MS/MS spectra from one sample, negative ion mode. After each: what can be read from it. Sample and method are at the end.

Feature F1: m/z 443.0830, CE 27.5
88.988[100] "C2HO4-" / 191.056[64] "C7H11O6-" / 60.993[16] "CHO3-" / 353.088[9] "C16H17O9- loss of C2H2O4" / 235.098[7] "C13H15O4-"
Assignment: Tentative composition C18H19O13-.

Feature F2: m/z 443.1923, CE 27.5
443.192[100] "C21H31O10- precursor" / 59.014[36] "C2H3O2-" / 71.014[26] "C3H3O2-" / 101.025[20] "C4H5O3-" / 89.025[17] "C3H5O3-" / 88.988[15] "C2HO4-" / 191.056[9] "C7H11O6-" / 85.030[9] "C4H5O2-" / 113.025[8] "C5H5O3-" / 119.035[6] "C4H7O4-" / 73.030[5] "C3H5O2-" / 83.014[4] "C4H3O2-" / 235.097[2] "C13H15O4-" / 60.993[2] "CHO3-" / 95.014[2] "C5H3O2-" / 353.088[2] / 55.019[2] "C3H3O-" / 96.960[2] / 111.046[2] "C6H7O2-" / 58.006[2] / 72.993[2] "C2HO3-" / 99.009[2] "C4H3O3-"
Assignment: Likely formula C21H32O10 ([M-H]-, ion C21H31O10-). Class: Prenol lipids.
Chance of each structure for C21H32O10 [M-H]-: dihydrophaseic acid 4-O-glucoside, CC(C=CC1(O)C2(C)COC1(C)CC(OC1OC(CO)C(O)C(O)C1O)C2)=CC(=O)O (0.16) | something else (0.84)

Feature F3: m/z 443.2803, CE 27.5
443.280[100] "C27H39O5- precursor" / 235.098[88] "C13H15O4-" / 236.104[25] / 151.040[10] "C8H7O3-" / 180.043[9] "C9H8O4-•" / 249.113[9] "C14H17O4-" / 221.082[7] "C12H13O4-" / 247.098[6] "C14H15O4-" / 125.061[5] "C7H9O2-" / 222.089[4]
Assignment: Likely formula C27H40O5 ([M-H]-, ion C27H39O5-).
Chance of each structure for C27H40O5 [M-H]-: CCC(C)C(=O)C1=C(O)C(C)=C2OC(C(C)(O)CCC=C(C)C)CC2(CC=C(C)C)C1=O (0.07) | C=C(C)C1CCC(C)(O)C1CC1=C(O)C(C)(CC=C(C)C)C(=O)C(C(=O)C(C)CC)=C1O (0.04) | something else (0.89)

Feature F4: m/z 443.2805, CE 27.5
235.098[100] "C13H15O4-" / 443.282[76] "C27H39O5- precursor" / 236.104[29] / 180.043[11] "C9H8O4-•" / 151.040[10] "C8H7O3-" / 304.131[6] / 249.113[5] "C14H17O4-" / 166.027[5] / 247.098[4] "C14H15O4-"
Assignment: Likely formula C27H40O5 ([M-H]-, ion C27H39O5-).
Chance of each structure for C27H40O5 [M-H]-: CCC(C)C(=O)C1=C(O)C(C)=C2OC(C(C)(O)CCC=C(C)C)CC2(CC=C(C)C)C1=O (0.07) | C=C(C)C1CCC(C)(O)C1CC1=C(O)C(C)(CC=C(C)C)C(=O)C(C(=O)C(C)CC)=C1O (0.04) | something else (0.89)

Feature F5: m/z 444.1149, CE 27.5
61.988[100] / 71.014[12] "C3H3O2-" / 235.098[10] "C13H15O4-" / 101.025[8] "C4H5O3-" / 59.014[8] "C2H3O2-" / 313.166[6] / 85.030[5] "C4H5O2-" / 89.025[5] "C3H5O3-" / 113.025[4] "C5H5O3-" / 295.025[4] / 73.030[4] "C3H5O2-" / 161.046[4] "C6H9O5-"
Assignment: Formula only (level 4): ion C18H22NO12-; adduct uncertain.

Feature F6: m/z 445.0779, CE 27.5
445.078[100] "C21H17O11- precursor" / 151.004[28] / 341.030[23] "C17H9O8-" / 178.999[14] / 323.020[11] / 295.025[10] / 59.014[8] "C2H3O2-" / 89.024[8] "C3H5O3-" / 297.040[8] "C16H9O6-" / 327.015[7] / 107.014[7] / 313.035[7] "C16H9O7-" / 161.025[6] "C9H5O3-" / 125.025[6] "C6H5O3-" / 71.014[5] "C3H3O2-" / 283.155[5] / 163.040[5] "C9H7O3-" / 265.145[4] / 65.003[4] "C4HO-" / 73.030[4] "C3H5O2-" / 175.040[3] "C10H7O3-" / 83.014[3] "C4H3O2-"
Assignment: Likely formula C21H18O11 ([M-H]-, ion C21H17O11-).

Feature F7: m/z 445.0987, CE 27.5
167.035[100] "C8H7O4-" / 152.012[31] "C7H4O4-•" / 108.022[27] "C6H4O2-•" / 123.045[15] "C7H7O2-" / 329.088[14] "C14H17O9-" / 71.014[12] "C3H3O2-" / 115.004[8] "C4H3O4-" / 168.039[5]
Assignment: Likely formula C18H22O13 ([M-H]-, ion C18H21O13-). Class: Tannins.
Chance of each structure for C18H22O13 [M-H]-: COc1cc(C(=O)OC(CC(=O)O)C(=O)O)ccc1OC1OC(CO)C(O)C(O)C1O (in silico) (0.15) | something else (0.85)

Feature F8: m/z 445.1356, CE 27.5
139.040[100] "C7H7O3-" / 124.017[91] "C6H4O3-•" / 59.014[78] "C2H3O2-" / 239.129[26] "C13H19O4-" / 301.093[18] "C13H17O8-" / 151.077[18] "C9H11O2-" / 89.025[17] "C3H5O3-" / 71.014[15] "C3H3O2-" / 57.035[15] "C3H5O-" / 283.119[12] "C14H19O6-" / 101.025[9] "C4H5O3-" / 72.993[8] "C2HO3-" / 75.009[8] "C2H3O3-" / 119.035[5] "C4H7O4-" / 140.044[5] / 113.025[5] "C5H5O3-" / 343.104[5] "C15H19O9-" / 205.124[5] "C13H17O2-"
Assignment: Likely formula C19H26O12 ([M-H]-, ion C19H25O12-).
Chance of each structure for C19H26O12 [M-H]-: COc1cc(OC2OC(COC(=O)CC(C)(O)CC(=O)O)C(O)C(O)C2O)ccc1O (0.20) | COc1cc(O)ccc1OC1OC(COC(=O)CC(C)(O)CC(=O)O)C(O)C(O)C1O (in silico) (0.03) | something else (0.77)

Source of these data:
Organism listed for the study: Hypericum longistylum
Mass spectrometer: Q Exactive
Study: Reference metabolome of Hypericum longistylum, several tissues, redundant spectra removed
